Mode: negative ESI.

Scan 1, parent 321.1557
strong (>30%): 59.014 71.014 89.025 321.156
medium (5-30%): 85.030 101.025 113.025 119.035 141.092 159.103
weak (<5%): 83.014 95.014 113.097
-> Likely formula C14H26O8 ([M-H]-, ion C14H25O8-). Energy setting: 27.5.
Annotated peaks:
m/z 321.156 C14H25O8- (precursor)
m/z 159.103 C8H15O3-
m/z 141.092 C8H13O2-
m/z 119.035 C4H7O4-
m/z 113.025 C5H5O3-
m/z 101.025 C4H5O3-
m/z 89.025 C3H5O3-
m/z 85.030 C4H5O2-
m/z 71.014 C3H3O2-
m/z 59.014 C2H3O2-

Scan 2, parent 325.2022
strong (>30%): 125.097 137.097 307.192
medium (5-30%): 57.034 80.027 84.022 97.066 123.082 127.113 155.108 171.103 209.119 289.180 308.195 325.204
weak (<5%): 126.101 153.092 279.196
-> Likely formula C18H30O5 ([M-H]-, ion C18H29O5-). Class: Fatty Acyls. Energy setting: 27.5.
Annotated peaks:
m/z 325.204 C18H29O5- (precursor)
m/z 307.192 C18H27O4- (loss of H2O)
m/z 279.196 C17H27O3- (loss of CH2O2)
m/z 209.119 C12H17O3-
m/z 171.103 C9H15O3-
m/z 155.108 C9H15O2-
m/z 153.092 C9H13O2-
m/z 137.097 C9H13O-
m/z 127.113 C8H15O-
m/z 125.097 C8H13O-
m/z 123.082 C8H11O-
m/z 97.066 C6H9O-
m/z 57.034 C3H5O-

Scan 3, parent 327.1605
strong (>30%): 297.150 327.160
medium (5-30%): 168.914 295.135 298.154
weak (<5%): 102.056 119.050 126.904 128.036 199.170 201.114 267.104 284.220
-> Ion formula C20H23O4-; adduct and structure open. Energy setting: 27.5.
Annotated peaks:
m/z 327.160 C20H23O4- (precursor)
m/z 297.150 C19H21O3- (loss of CH2O)
m/z 295.135 C19H19O3- (loss of CH4O)

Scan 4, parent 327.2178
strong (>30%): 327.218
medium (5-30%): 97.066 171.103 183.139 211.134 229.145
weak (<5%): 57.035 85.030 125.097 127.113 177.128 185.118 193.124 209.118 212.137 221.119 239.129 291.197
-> [M-H]- of FA 18:2;O3, C18H32O5; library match, given at the level the spectrum supports. Compound class: fatty acid. Energy setting: 27.5.
Annotated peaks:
m/z 327.218 C18H31O5- (precursor)
m/z 291.197 C18H27O3- (loss of 2 H2O)
m/z 239.129 C13H19O4- (loss of C5H12O)
m/z 229.145 C12H21O4- (loss of C6H10O)
m/z 211.134 C12H19O3-
m/z 209.118 C12H17O3-
m/z 193.124 C12H17O2-
m/z 185.118 C10H17O3-
m/z 183.139 C11H19O2-
m/z 177.128 C12H17O-
m/z 171.103 C9H15O3-
m/z 127.113 C8H15O-
m/z 97.066 C6H9O-
m/z 85.030 C4H5O2-
m/z 57.035 C3H5O-

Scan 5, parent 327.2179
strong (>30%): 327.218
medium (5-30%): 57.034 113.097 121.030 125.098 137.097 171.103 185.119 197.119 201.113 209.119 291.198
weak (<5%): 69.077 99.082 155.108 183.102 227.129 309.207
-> Likely formula C18H32O5 ([M-H]-, ion C18H31O5-). Energy setting: 27.5.
Annotated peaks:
m/z 327.218 C18H31O5- (precursor)
m/z 309.207 C18H29O4- (loss of H2O)
m/z 291.198 C18H27O3- (loss of 2 H2O)
m/z 227.129 C12H19O4-
m/z 209.119 C12H17O3-
m/z 201.113 C10H17O4-
m/z 197.119 C11H17O3-
m/z 185.119 C10H17O3-
m/z 183.102 C10H15O3-
m/z 171.103 C9H15O3-
m/z 155.108 C9H15O2-
m/z 137.097 C9H13O-
m/z 125.098 C8H13O-
m/z 121.030 C7H5O2-
m/z 113.097 C7H13O-
m/z 99.082 C6H11O-
m/z 57.034 C3H5O-

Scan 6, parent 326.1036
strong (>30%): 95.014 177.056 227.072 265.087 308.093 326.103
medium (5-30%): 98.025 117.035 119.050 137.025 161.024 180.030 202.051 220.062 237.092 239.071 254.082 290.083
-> Ion formula C18H16NO5-; adduct and structure open. Energy setting: 27.5.
Annotated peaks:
m/z 326.103 C18H16NO5- (precursor)
m/z 308.093 C18H14NO4- (loss of H2O)
m/z 290.083 C18H12NO3- (loss of 2 H2O)
m/z 265.087 C17H13O3- (loss of CH3NO2)
m/z 254.082 C15H12NO3- (loss of C3H4O2)
m/z 237.092 C16H13O2- (loss of C2H3NO3)
m/z 227.072 C14H11O3- (loss of C4H5NO2)
m/z 220.062 C11H10NO4-
m/z 202.051 C11H8NO3-
m/z 180.030 C8H6NO4-
m/z 177.056 C10H9O3-
m/z 161.024 C9H5O3-
m/z 137.025 C7H5O3-
m/z 119.050 C8H7O-
m/z 117.035 C8H5O-
m/z 98.025 C4H4NO2-
m/z 95.014 C5H3O2-

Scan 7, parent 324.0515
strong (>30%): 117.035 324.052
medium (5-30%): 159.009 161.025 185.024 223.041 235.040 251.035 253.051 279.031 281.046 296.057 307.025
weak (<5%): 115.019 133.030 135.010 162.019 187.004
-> Likely formula C17H11NO6 ([M-H]-, ion C17H10NO6-). Energy setting: 27.5.
Annotated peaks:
m/z 324.052 C17H10NO6- (precursor)
m/z 296.057 C16H10NO5- (loss of CO)
m/z 281.046 C16H9O5- (loss of HNCO)
m/z 253.051 C15H9O4- (loss of C2HNO2)
m/z 161.025 C9H5O3-
m/z 133.030 C8H5O2-
m/z 117.035 C8H5O-

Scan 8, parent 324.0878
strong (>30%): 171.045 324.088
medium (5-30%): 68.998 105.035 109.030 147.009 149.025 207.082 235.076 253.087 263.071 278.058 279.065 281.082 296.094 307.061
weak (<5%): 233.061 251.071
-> Likely formula C18H15NO5 ([M-H]-, ion C18H14NO5-). Energy setting: 27.5.
Annotated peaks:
m/z 324.088 C18H14NO5- (precursor)
m/z 307.061 C18H11O5- (loss of NH3)
m/z 296.094 C17H14NO4- (loss of CO)
m/z 281.082 C17H13O4- (loss of HNCO)
m/z 278.058 C17H10O4-•
m/z 263.071 C17H11O3- (loss of CH3NO2)
m/z 253.087 C16H13O3- (loss of C2HNO2)
m/z 251.071 C16H11O3- (loss of C2H3NO2)
m/z 235.076 C16H11O2- (loss of C2H3NO3)
m/z 233.061 C16H9O2- (loss of C2H5NO3)
m/z 207.082 C15H11O-
m/z 171.045 C11H7O2-
m/z 149.025 C8H5O3-
m/z 109.030 C6H5O2-
m/z 105.035 C7H5O-
m/z 68.998 C3HO2-

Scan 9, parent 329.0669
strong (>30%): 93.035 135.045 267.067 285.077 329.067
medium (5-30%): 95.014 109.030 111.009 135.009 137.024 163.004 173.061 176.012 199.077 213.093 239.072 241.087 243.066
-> Likely formula C17H14O7 ([M-H]-, ion C17H13O7-). Energy setting: 27.5.
Annotated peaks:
m/z 329.067 C17H13O7- (precursor)
m/z 285.077 C16H13O5- (loss of CO2)
m/z 267.067 C16H11O4- (loss of CH2O3)
m/z 243.066 C14H11O4- (loss of C3H2O3)
m/z 241.087 C15H13O3- (loss of C2O4)
m/z 239.072 C15H11O3- (loss of C2H2O4)
m/z 213.093 C14H13O2-
m/z 199.077 C13H11O2-
m/z 173.061 C11H9O2-
m/z 137.024 C7H5O3-
m/z 135.045 C8H7O2-
m/z 111.009 C5H3O3-
m/z 109.030 C6H5O2-
m/z 95.014 C5H3O2-
m/z 93.035 C6H5O-

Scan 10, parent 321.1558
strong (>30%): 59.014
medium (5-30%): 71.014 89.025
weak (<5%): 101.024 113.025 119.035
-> Likely formula C14H26O8 ([M-H]-, ion C14H25O8-). Energy setting: 27.5.
Annotated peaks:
m/z 101.024 C4H5O3-
m/z 89.025 C3H5O3-
m/z 71.014 C3H3O2-
m/z 59.014 C2H3O2-

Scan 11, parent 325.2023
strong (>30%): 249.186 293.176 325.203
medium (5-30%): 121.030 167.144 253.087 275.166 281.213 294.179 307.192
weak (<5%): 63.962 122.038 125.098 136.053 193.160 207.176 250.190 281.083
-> Likely formula C18H30O5 ([M-H]-, ion C18H29O5-). Energy setting: 27.5.
Annotated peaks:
m/z 325.203 C18H29O5- (precursor)
m/z 307.192 C18H27O4- (loss of H2O)
m/z 293.176 C17H25O4- (loss of CH4O)
m/z 281.213 C17H29O3- (loss of CO2)
m/z 275.166 C17H23O3- (loss of CH6O2)
m/z 249.186 C16H25O2- (loss of C2H4O3)
m/z 207.176 C14H23O-
m/z 167.144 C11H19O-
m/z 121.030 C7H5O2-
Possible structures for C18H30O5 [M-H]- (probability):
11-(2-methoxy-3,4-dimethyl-5-oxofuran-2-yl)undecanoic acid, COC1(CCCCCCCCCCC(=O)O)OC(=O)C(C)=C1C (19%)
COC(=O)CCCCCCCCCCC1(O)OC(=O)C(C)=C1C (5%)
CCC=C(C)C=CCCCC1(OC)CC(C)C(CC(=O)O)OO1 (3%)
not listed (73%)

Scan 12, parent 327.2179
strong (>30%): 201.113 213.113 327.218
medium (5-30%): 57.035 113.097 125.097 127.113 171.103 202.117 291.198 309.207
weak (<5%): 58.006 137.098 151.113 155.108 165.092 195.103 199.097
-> Ion formula C18H31O5-; adduct and structure open. Class: Fatty Acyls. Energy setting: 27.5.
Annotated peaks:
m/z 327.218 C18H31O5- (precursor)
m/z 309.207 C18H29O4- (loss of H2O)
m/z 291.198 C18H27O3- (loss of 2 H2O)
m/z 213.113 C11H17O4-
m/z 201.113 C10H17O4-
m/z 199.097 C10H15O4-
m/z 195.103 C11H15O3-
m/z 171.103 C9H15O3-
m/z 165.092 C10H13O2-
m/z 155.108 C9H15O2-
m/z 151.113 C10H15O-
m/z 127.113 C8H15O-
m/z 125.097 C8H13O-
m/z 113.097 C7H13O-
m/z 57.035 C3H5O-

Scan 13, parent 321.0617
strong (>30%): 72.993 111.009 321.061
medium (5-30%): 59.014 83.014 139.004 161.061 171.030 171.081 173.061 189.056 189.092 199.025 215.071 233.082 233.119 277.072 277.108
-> Ion formula C15H13O8-; adduct and structure open. Energy setting: 27.5.
Annotated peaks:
m/z 321.061 C15H13O8- (precursor)
m/z 277.072 C14H13O6- (loss of CO2)
m/z 233.082 C13H13O4- (loss of C2O4)
m/z 215.071 C13H11O3-
m/z 199.025 C8H7O6-
m/z 189.092 C12H13O2-
m/z 189.056 C11H9O3-
m/z 173.061 C11H9O2-
m/z 171.081 C12H11O-
m/z 171.030 C7H7O5-
m/z 161.061 C10H9O2-
m/z 111.009 C5H3O3-
m/z 83.014 C4H3O2-
m/z 72.993 C2HO3-
m/z 59.014 C2H3O2-

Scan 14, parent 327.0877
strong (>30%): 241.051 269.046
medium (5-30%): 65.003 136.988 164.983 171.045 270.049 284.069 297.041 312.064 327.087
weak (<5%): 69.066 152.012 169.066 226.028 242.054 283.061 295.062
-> Likely formula C18H16O6 ([M-H]-, ion C18H15O6-). Energy setting: 27.5.
Annotated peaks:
m/z 327.087 C18H15O6- (precursor)
m/z 312.064 C17H12O6-•
m/z 297.041 C16H9O6- (loss of C2H6)
m/z 283.061 C16H11O5- (loss of C2H4O)
m/z 269.046 C15H9O5- (loss of C3H6O)
m/z 241.051 C14H9O4- (loss of C4H6O2)
m/z 171.045 C11H7O2-
m/z 65.003 C4HO-

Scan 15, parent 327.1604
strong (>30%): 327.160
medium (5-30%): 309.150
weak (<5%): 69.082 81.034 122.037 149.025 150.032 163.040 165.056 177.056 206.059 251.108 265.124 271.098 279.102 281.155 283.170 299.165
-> Ion formula C20H23O4-; adduct and structure open. Energy setting: 27.5.
Annotated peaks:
m/z 327.160 C20H23O4- (precursor)
m/z 309.150 C20H21O3- (loss of H2O)
m/z 299.165 C19H23O3- (loss of CO)
m/z 283.170 C19H23O2- (loss of CO2)
m/z 281.155 C19H21O2- (loss of CH2O2)
m/z 279.102 C18H15O3- (loss of C2H8O)
m/z 271.098 C16H15O4- (loss of C4H8)
m/z 265.124 C18H17O2- (loss of C2H6O2)
m/z 251.108 C17H15O2- (loss of C3H8O2)
m/z 206.059 C11H10O4-•
m/z 177.056 C10H9O3-
m/z 165.056 C9H9O3-
m/z 163.040 C9H7O3-
m/z 150.032 C8H6O3-•
m/z 149.025 C8H5O3-
m/z 122.037 C7H6O2-•
m/z 81.034 C5H5O-

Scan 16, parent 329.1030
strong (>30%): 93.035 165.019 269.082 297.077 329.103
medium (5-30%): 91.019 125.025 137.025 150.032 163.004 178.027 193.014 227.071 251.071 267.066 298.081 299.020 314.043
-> Ion formula C18H17O6-; adduct and structure open. Energy setting: 27.5.
Annotated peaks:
m/z 329.103 C18H17O6- (precursor)
m/z 297.077 C17H13O5- (loss of CH4O)
m/z 269.082 C16H13O4- (loss of C2H4O2)
m/z 267.066 C16H11O4- (loss of C2H6O2)
m/z 251.071 C16H11O3- (loss of C2H6O3)
m/z 227.071 C14H11O3-
m/z 193.014 C9H5O5-
m/z 178.027 C9H6O4-•
m/z 165.019 C8H5O4-
m/z 150.032 C8H6O3-•
m/z 137.025 C7H5O3-
m/z 125.025 C6H5O3-
m/z 93.035 C6H5O-

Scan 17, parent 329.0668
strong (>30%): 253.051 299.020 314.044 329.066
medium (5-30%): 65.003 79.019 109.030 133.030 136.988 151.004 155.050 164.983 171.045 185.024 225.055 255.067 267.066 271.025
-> Likely formula C17H14O7 ([M-H]-, ion C17H13O7-). Energy setting: 27.5.
Annotated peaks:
m/z 329.066 C17H13O7- (precursor)
m/z 314.044 C16H10O7-•
m/z 267.066 C16H11O4- (loss of CH2O3)
m/z 255.067 C15H11O4- (loss of C2H2O3)
m/z 253.051 C15H9O4- (loss of C2H4O3)
m/z 225.055 C14H9O3-
m/z 171.045 C11H7O2-
m/z 155.050 C11H7O-
m/z 133.030 C8H5O2-
m/z 109.030 C6H5O2-
m/z 79.019 C5H3O-
m/z 65.003 C4HO-

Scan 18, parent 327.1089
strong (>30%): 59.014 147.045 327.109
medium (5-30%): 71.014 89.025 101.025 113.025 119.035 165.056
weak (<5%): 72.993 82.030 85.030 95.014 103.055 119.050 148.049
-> Likely formula C15H20O8 ([M-H]-, ion C15H19O8-). Energy setting: 27.5.
Annotated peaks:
m/z 327.109 C15H19O8- (precursor)
m/z 165.056 C9H9O3-
m/z 147.045 C9H7O2-
m/z 119.050 C8H7O-
m/z 119.035 C4H7O4-
m/z 113.025 C5H5O3-
m/z 101.025 C4H5O3-
m/z 89.025 C3H5O3-
m/z 85.030 C4H5O2-
m/z 71.014 C3H3O2-
m/z 59.014 C2H3O2-
Possible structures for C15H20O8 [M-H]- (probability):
O=C(O)C(Cc1ccccc1)OC1OC(CO)C(O)C(O)C1O (in silico) (22%)
not listed (78%)

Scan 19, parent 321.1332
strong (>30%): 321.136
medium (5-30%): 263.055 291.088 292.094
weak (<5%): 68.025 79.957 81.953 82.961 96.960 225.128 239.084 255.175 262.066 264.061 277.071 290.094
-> No confident match or formula. Energy setting: 27.5.

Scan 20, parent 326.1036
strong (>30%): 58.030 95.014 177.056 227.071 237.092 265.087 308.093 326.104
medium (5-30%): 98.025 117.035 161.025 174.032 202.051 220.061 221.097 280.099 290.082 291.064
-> Ion formula C18H16NO5-; adduct and structure open. Energy setting: 27.5.
Annotated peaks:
m/z 326.104 C18H16NO5- (precursor)
m/z 308.093 C18H14NO4- (loss of H2O)
m/z 290.082 C18H12NO3- (loss of 2 H2O)
m/z 280.099 C17H14NO3- (loss of CH2O2)
m/z 265.087 C17H13O3- (loss of CH3NO2)
m/z 237.092 C16H13O2- (loss of C2H3NO3)
m/z 227.071 C14H11O3- (loss of C4H5NO2)
m/z 221.097 C16H13O-
m/z 220.061 C11H10NO4-
m/z 202.051 C11H8NO3-
m/z 177.056 C10H9O3-
m/z 174.032 C10H6O3-•
m/z 161.025 C9H5O3-
m/z 117.035 C8H5O-
m/z 98.025 C4H4NO2-
m/z 95.014 C5H3O2-
m/z 58.030 C2H4NO-

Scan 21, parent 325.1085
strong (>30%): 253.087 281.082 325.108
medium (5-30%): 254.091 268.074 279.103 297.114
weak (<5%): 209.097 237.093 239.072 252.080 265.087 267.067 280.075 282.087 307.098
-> Ion formula C19H17O5-; adduct and structure open. Energy setting: 27.5.
Annotated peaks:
m/z 325.108 C19H17O5- (precursor)
m/z 307.098 C19H15O4- (loss of H2O)
m/z 297.114 C18H17O4- (loss of CO)
m/z 281.082 C17H13O4- (loss of C2H4O)
m/z 279.103 C18H15O3- (loss of CH2O2)
m/z 268.074 C16H12O4-•
m/z 267.067 C16H11O4- (loss of C3H6O)
m/z 265.087 C17H13O3- (loss of C2H4O2)
m/z 253.087 C16H13O3- (loss of C3H4O2)

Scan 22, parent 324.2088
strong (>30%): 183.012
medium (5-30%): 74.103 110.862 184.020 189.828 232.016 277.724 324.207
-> No confident match or formula. Energy setting: 27.5.

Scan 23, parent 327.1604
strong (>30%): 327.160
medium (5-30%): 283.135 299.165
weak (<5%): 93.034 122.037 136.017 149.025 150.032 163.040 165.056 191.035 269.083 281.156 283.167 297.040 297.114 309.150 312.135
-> Ion formula C20H23O4-; adduct and structure open. Energy setting: 27.5.
Annotated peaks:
m/z 327.160 C20H23O4- (precursor)
m/z 309.150 C20H21O3- (loss of H2O)
m/z 299.165 C19H23O3- (loss of CO)
m/z 297.114 C18H17O4- (loss of C2H6)
m/z 283.135 C18H19O3- (loss of C2H4O)
m/z 281.156 C19H21O2- (loss of CH2O2)
m/z 269.083 C16H13O4- (loss of C4H10)
m/z 191.035 C10H7O4-
m/z 165.056 C9H9O3-
m/z 163.040 C9H7O3-
m/z 150.032 C8H6O3-•
m/z 149.025 C8H5O3-
m/z 136.017 C7H4O3-•
m/z 122.037 C7H6O2-•
m/z 93.034 C6H5O-

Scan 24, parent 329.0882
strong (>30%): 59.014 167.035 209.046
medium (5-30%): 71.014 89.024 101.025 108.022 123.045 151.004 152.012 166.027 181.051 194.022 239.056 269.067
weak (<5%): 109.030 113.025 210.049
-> Ion formula C14H17O9-; adduct and structure open. Energy setting: 27.5.
Annotated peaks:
m/z 269.067 C12H13O7- (loss of C2H4O2)
m/z 239.056 C11H11O6- (loss of C3H6O3)
m/z 209.046 C10H9O5-
m/z 194.022 C9H6O5-•
m/z 181.051 C9H9O4-
m/z 167.035 C8H7O4-
m/z 166.027 C8H6O4-•
m/z 152.012 C7H4O4-•
m/z 123.045 C7H7O2-
m/z 113.025 C5H5O3-
m/z 109.030 C6H5O2-
m/z 101.025 C4H5O3-
m/z 89.024 C3H5O3-
m/z 71.014 C3H3O2-
m/z 59.014 C2H3O2-

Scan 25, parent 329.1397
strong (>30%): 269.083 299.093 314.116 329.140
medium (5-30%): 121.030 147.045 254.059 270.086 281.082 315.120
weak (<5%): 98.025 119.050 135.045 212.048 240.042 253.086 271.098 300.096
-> Likely formula C19H22O5 ([M-H]-, ion C19H21O5-). Energy setting: 27.5.
Annotated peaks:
m/z 329.140 C19H21O5- (precursor)
m/z 314.116 C18H18O5-•
m/z 299.093 C17H15O5- (loss of C2H6)
m/z 281.082 C17H13O4- (loss of C2H8O)
m/z 271.098 C16H15O4- (loss of C3H6O)
m/z 269.083 C16H13O4- (loss of C3H8O)
m/z 254.059 C15H10O4-•
m/z 147.045 C9H7O2-
m/z 135.045 C8H7O2-
m/z 121.030 C7H5O2-
m/z 119.050 C8H7O-
Possible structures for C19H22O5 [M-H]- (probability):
Fragransol B, COc1cc(C2Oc3c(OC)cc(CCO)cc3C2C)ccc1O (16%)
not listed (84%)

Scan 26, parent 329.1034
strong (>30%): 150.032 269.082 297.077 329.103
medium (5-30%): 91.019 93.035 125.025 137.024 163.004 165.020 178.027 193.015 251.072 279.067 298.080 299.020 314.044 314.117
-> Ion formula C18H17O6-; adduct and structure open. Energy setting: 27.5.
Annotated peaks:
m/z 329.103 C18H17O6- (precursor)
m/z 297.077 C17H13O5- (loss of CH4O)
m/z 279.067 C17H11O4- (loss of CH6O2)
m/z 269.082 C16H13O4- (loss of C2H4O2)
m/z 251.072 C16H11O3- (loss of C2H6O3)
m/z 193.015 C9H5O5-
m/z 178.027 C9H6O4-•
m/z 165.020 C8H5O4-
m/z 150.032 C8H6O3-•
m/z 137.024 C7H5O3-
m/z 125.025 C6H5O3-
m/z 93.035 C6H5O-

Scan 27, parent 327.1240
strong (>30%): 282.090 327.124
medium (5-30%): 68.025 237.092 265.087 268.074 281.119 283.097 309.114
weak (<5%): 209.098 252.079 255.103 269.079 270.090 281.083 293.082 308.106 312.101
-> Ion formula C19H19O5-; adduct and structure open. Energy setting: 27.5.
Annotated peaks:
m/z 327.124 C19H19O5- (precursor)
m/z 312.101 C18H16O5-•
m/z 309.114 C19H17O4- (loss of H2O)
m/z 308.106 C19H16O4-•
m/z 293.082 C18H13O4- (loss of CH6O)
m/z 283.097 C17H15O4- (loss of C2H4O)
m/z 282.090 C17H14O4-•
m/z 281.119 C18H17O3- (loss of CH2O2)
m/z 281.083 C17H13O4- (loss of C2H6O)
m/z 268.074 C16H12O4-•
m/z 265.087 C17H13O3- (loss of C2H6O2)
m/z 255.103 C16H15O3- (loss of C3H4O2)
m/z 237.092 C16H13O2- (loss of C3H6O3)
m/z 209.098 C15H13O-

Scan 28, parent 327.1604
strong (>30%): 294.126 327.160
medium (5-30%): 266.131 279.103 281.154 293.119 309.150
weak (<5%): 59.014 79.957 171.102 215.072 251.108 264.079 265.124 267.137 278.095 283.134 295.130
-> Ion formula C20H23O4-; adduct and structure open. Energy setting: 27.5.
Annotated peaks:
m/z 327.160 C20H23O4- (precursor)
m/z 309.150 C20H21O3- (loss of H2O)
m/z 294.126 C19H18O3-•
m/z 293.119 C19H17O3- (loss of CH6O)
m/z 283.134 C18H19O3- (loss of C2H4O)
m/z 281.154 C19H21O2- (loss of CH2O2)
m/z 279.103 C18H15O3- (loss of C2H8O)
m/z 266.131 C18H18O2-•
m/z 265.124 C18H17O2- (loss of C2H6O2)
m/z 251.108 C17H15O2- (loss of C3H8O2)
m/z 215.072 C13H11O3-

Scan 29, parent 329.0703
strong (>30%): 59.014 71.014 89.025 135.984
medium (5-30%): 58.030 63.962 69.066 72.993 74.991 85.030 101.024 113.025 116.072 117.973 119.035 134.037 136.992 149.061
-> Likely formula C14H18O7S ([M-H]-, ion C14H17O7S-). Energy setting: 27.5.
Annotated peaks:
m/z 149.061 C9H9O2-
m/z 136.992 C3H5O4S-
m/z 134.037 C8H6O2-•
m/z 119.035 C4H7O4-
m/z 113.025 C5H5O3-
m/z 101.024 C4H5O3-
m/z 89.025 C3H5O3-
m/z 85.030 C4H5O2-
m/z 74.991 C2H3OS-
m/z 72.993 C2HO3-
m/z 71.014 C3H3O2-
m/z 59.014 C2H3O2-

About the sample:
Study organism: Scutellaria barbata
Mass spectrometer: Q Exactive
Data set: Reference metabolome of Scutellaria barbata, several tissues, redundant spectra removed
